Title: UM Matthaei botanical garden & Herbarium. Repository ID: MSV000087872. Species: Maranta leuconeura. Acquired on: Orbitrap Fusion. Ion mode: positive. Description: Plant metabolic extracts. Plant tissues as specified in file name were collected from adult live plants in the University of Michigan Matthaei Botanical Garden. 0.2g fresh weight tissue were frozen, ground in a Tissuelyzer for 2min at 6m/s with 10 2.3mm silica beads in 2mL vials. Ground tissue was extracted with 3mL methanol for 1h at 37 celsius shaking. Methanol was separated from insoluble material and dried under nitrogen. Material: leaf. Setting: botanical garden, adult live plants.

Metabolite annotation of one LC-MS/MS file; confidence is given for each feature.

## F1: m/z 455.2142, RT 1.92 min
strong (>30%): 455.213 [C20H31N4O8+ (precursor)] 293.161 [C14H21N4O3+]
medium (5-30%): 163.039 [C9H7O3+] 276.134 [C14H18N3O3+] 114.103 [C5H12N3+]
weak (<5%): 115.087 [C5H11N2O+] 131.129 [C5H15N4+] 234.112 [C13H16NO3+] 438.187 [C20H28N3O8+]
What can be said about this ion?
C20H31N4O8+; most likely C20H30N4O8 as [M+H]+. No structure assigned. Class: Cinnamic acids and derivatives.

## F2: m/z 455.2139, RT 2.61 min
strong (>30%): 455.213 [C20H31N4O8+ (precursor)]
medium (5-30%): 163.039 [C9H7O3+] 293.160 276.134 [C14H18N3O3+] 114.103 [C5H12N3+]
weak (<5%): 234.113 [C13H16NO3+] 115.087 [C5H11N2O+] 131.129 [C5H15N4+] 438.188 [C20H28N3O8+] 368.379
Best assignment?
C20H31N4O8+; most likely C20H30N4O8 as [M+H]+. No structure assigned. Class: Cinnamic acids and derivatives.

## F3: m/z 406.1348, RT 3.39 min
strong (>30%): 127.039 [C6H7O3+] 85.029 [C4H5O2+] 145.050 [C6H9O4+] 159.029 [C6H7O5+] 105.019 [C3H5O4+] 97.029 [C5H5O2+]
medium (5-30%): 109.029 [C6H5O2+] 231.047 165.054 [C9H9O3+] 207.065 [C11H11O4+] 249.076 [C13H13O5+] 147.029 [C5H7O5+] 189.039 [C7H9O6+] 99.044 [C5H7O2+] 141.055 [C7H9O3+] 81.034 [C5H5O+] 103.039 [C4H7O3+] 248.076 [C9H14NO7+] 87.008 [C3H3O3+] 230.066 [C9H12NO6+] 69.034 [C4H5O+] 129.018 [C5H5O4+] 55.019 [C3H3O+] 126.055
weak (<5%): 211.253
What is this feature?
C16H24NO11+; most likely C16H20O11 as [M+NH4]+. No structure assigned. Class: Organooxygen compounds.
Candidates for C16H20O11 [M+NH4]+, with the chance of each: COc1cc(OC2OC(COC(=O)CC(=O)O)C(O)C(O)C2O)ccc1O (in silico) (0.13); none of these (0.87)

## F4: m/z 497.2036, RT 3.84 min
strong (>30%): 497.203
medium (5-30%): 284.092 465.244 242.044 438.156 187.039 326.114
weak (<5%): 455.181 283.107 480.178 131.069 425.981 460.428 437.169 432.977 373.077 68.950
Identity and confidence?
Unassigned.

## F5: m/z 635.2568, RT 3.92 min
strong (>30%): 635.257 [C29H39N4O12+ (precursor)] 181.050 [C9H9O4+]
medium (5-30%): 114.103 [C5H12N3+] 343.103 163.039 [C9H7O3+] 325.093 293.161 131.129 [C5H15N4+] 276.134 [C14H18N3O3+]
What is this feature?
C29H39N4O12+; most likely C29H38N4O12 as [M+H]+. No structure assigned. Class: Tannins.
Candidates for C29H38N4O12 [M+H]+, with the chance of each: COc1cc(C(=O)OCC2OC(Oc3ccc(C=CC(=O)NCCCCNC(=N)N)cc3O)C(O)C(O)C2O)cc(OC)c1O (in silico) (0.13); none of these (0.87)

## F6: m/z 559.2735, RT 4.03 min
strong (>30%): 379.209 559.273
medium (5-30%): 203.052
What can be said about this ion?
No confident match or formula.

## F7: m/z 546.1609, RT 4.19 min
strong (>30%): 528.150 [C26H26NO11+] 510.140 [C26H24NO10+]
medium (5-30%): 426.118 [C22H20NO8+] 546.162 [C26H28NO12+ (precursor)] 450.117 [C24H20NO8+] 396.109 [C21H18NO7+] 415.103 [C21H19O9+] 482.142 464.135 [C25H22NO8+] 397.092 [C21H17O8+]
weak (<5%): 114.055 [C5H8NO2+] 474.119 [C26H20NO8+] 492.127 379.080 [C21H15O7+] 480.128 [C25H22NO9+]
Identity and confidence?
Ion formula probably C26H28NO12+. Another ion of the same compound would help confirm this.

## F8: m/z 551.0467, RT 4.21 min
strong (>30%): 471.090 [C21H20NaO11+] 453.080 [C21H18NaO10+]
medium (5-30%): 351.047 [C17H12NaO7+] 381.057 [C18H14NaO8+] 143.031 [C4H8NaO4+]
weak (<5%): 435.068 471.022
Which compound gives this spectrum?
C21H20NaO14S+; most likely C21H20O14S as [M+Na]+. No structure assigned.

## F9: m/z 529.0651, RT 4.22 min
strong (>30%): 329.065 [C17H13O7+] 299.055 [C16H11O6+] 353.065 [C19H13O7+] 413.087 431.097 [C21H19O10+] 449.108 [C21H21O11+] 383.076 [C20H15O8+] 395.076
medium (5-30%): 409.022 [C17H13O10S+] 529.064 [C21H21O14S+ (precursor)] 339.087 [C19H15O6+] 365.065 [C20H13O7+] 311.054 [C17H11O6+] 377.067 287.055 [C15H11O6+] 367.081 [C20H15O7+]
weak (<5%): 493.043 [C21H17O12S+]
What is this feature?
C21H21O14S+; most likely C21H20O14S as [M+H]+. No structure assigned.
Candidates for C21H20O14S [M+H]+, with the chance of each: O=c1cc(-c2ccc(O)c(O)c2)oc2cc(O)c(C3OC(COS(=O)(=O)O)C(O)C(O)C3O)c(O)c12 (0.07); O=c1cc(-c2ccc(O)c(O)c2)oc2cc(O)c(C3OC(CO)C(O)C(O)C3OS(=O)(=O)O)c(O)c12 (in silico) (0.06); none of these (0.87)

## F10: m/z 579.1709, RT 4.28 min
strong (>30%): 327.086 [C18H15O6+] 447.129 [C22H23O10+]
medium (5-30%): 297.076 [C17H13O5+] 429.118 [C22H21O9+] 351.086 [C20H15O6+] 285.076 [C16H13O5+] 411.107 [C22H19O8+]
weak (<5%): 393.097 115.039 [C5H7O3+] 97.029 [C5H5O2+] 87.045 [C4H7O2+]
What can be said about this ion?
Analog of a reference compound (O=c1c(-c2ccc(O)cc2)coc2c(C3OC(CO)C(O)C(OC4OCC(O)C(O)C4O)C3O)c(O)cc(O)c12); mass difference +14.0157, +CH2. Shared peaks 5, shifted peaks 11. So [M+H]+ of C27H30O14. Most simply one more CH2 (methylated form or homolog), position undetermined. The formula is firmer than the structure.

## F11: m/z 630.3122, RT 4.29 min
strong (>30%): 167.070 [C9H11O3+] 405.191 [C22H29O7+]
medium (5-30%): 355.153 193.087 [C11H13O3+] 387.181 163.075 [C10H11O2+] 177.091 [C11H13O2+] 323.128 [C20H19O4+] 237.112 [C13H17O4+] 151.075 [C9H11O2+] 233.118 [C14H17O3+]
weak (<5%): 194.106 205.085 [C12H13O3+] 263.812 146.138 251.127 53.036
Annotation?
C30H48NO13+; most likely C30H44O13 as [M+NH4]+. No structure assigned.

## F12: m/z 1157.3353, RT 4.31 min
strong (>30%): 447.128 [C22H23O10+] 327.086 [C18H15O6+]
medium (5-30%): 429.117 [C22H21O9+] 579.167 285.075 [C16H13O5+] 351.085 745.953 297.075 [C17H13O5+] 411.112 [C15H23O13+]
weak (<5%): 1150.043 858.632 548.167
Annotation?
Ion formula C54H61O28+; adduct and structure open.

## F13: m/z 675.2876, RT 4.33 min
strong (>30%): 675.286 [C32H43N4O12+ (precursor)] 207.065 [C11H11O4+] 177.055 [C10H9O3+]
medium (5-30%): 307.176 114.103 [C5H12N3+] 290.149 [C15H20N3O3+]
weak (<5%): 131.130 [C5H15N4+] 238.737 115.087 [C5H11N2O+] 62.034 226.918 60.893 62.067
What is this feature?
Ion formula C32H43N4O12+; adduct and structure open.

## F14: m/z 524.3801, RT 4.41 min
strong (>30%): 524.380 [C26H54NO9+ (precursor)] 362.326 [C20H44NO4+] 506.370 [C26H52NO8+]
medium (5-30%): 344.316 [C20H42NO3+] 88.076 [C4H10NO+] 58.066 [C3H8N+] 326.306 [C20H40NO2+]
weak (<5%): 462.343 [C24H48NO7+] 488.358 [C26H50NO7+] 85.029 [C4H5O2+] 487.879 308.295 327.938 274.960 145.050 [C6H9O4+] 243.089 392.423 215.917
What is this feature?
Ion formula probably C26H54NO9+.

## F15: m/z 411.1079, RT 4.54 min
strong (>30%): 297.076 [C17H13O5+] 411.107 [C22H19O8+ (precursor)] 337.107 [C20H17O5+]
medium (5-30%): 393.097 [C22H17O7+] 363.087 [C21H15O6+] 375.087 [C22H15O6+] 365.102 [C21H17O6+] 285.076 [C16H13O5+] 351.086 [C20H15O6+] 381.096 [C21H17O7+]
weak (<5%): 347.091 [C21H15O5+] 323.091 [C19H15O5+]
Which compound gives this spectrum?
Ion formula C22H19O8+; adduct and structure open. Class: Flavonoids. May be an in-source fragment.

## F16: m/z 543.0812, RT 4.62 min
strong (>30%): 313.071 [C17H13O6+] 343.081 [C18H15O7+] 367.081 [C20H15O7+] 427.102 397.093 [C21H17O8+] 445.113 [C22H21O10+] 409.091
medium (5-30%): 423.038 [C18H15O10S+] 463.124 [C22H23O11+] 391.080 543.079 [C22H23O14S+ (precursor)] 379.081 [C21H15O7+] 353.103 [C20H17O6+] 381.097 [C21H17O7+] 325.070 [C18H13O6+] 507.062 [C22H19O12S+] 535.835 288.266 388.196 80.992
Which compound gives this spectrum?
C22H23O14S+; most likely C22H22O14S as [M+H]+. No structure assigned. Class: Flavonoids.

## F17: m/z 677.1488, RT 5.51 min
strong (>30%): 677.148 [C32H30NaO15+ (precursor)]
medium (5-30%): 349.090 [C15H18NaO8+] 351.048 [C17H12NaO7+] 276.309 336.667 415.086 296.733 492.086 150.184 348.749 166.056
weak (<5%): 62.910
Best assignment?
C32H30NaO15+; most likely C32H30O15 as [M+Na]+. No structure assigned. Class: Flavonoids. Another ion of the same compound would help confirm this.

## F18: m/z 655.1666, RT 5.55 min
strong (>30%): 207.065 [C11H11O4+] 329.065 [C17H13O7+]
medium (5-30%): 175.039 [C10H7O3+]
What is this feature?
C32H31O15+; most likely C32H30O15 as [M+H]+. No structure assigned. Class: Flavonoids.
Candidates for C32H30O15 [M+H]+, with the chance of each: COc1cc(C=CC(=O)OC2C(c3c(O)cc4oc(-c5ccc(O)c(O)c5)cc(=O)c4c3O)OC(CO)C(O)C2O)cc(OC)c1O (in silico) (0.16); COc1cc(C=CC(=O)Oc2cc3oc(-c4ccc(O)c(O)c4)cc(=O)c3c(O)c2C2OC(CO)C(O)C(O)C2O)cc(OC)c1O (in silico) (0.05); none of these (0.79)
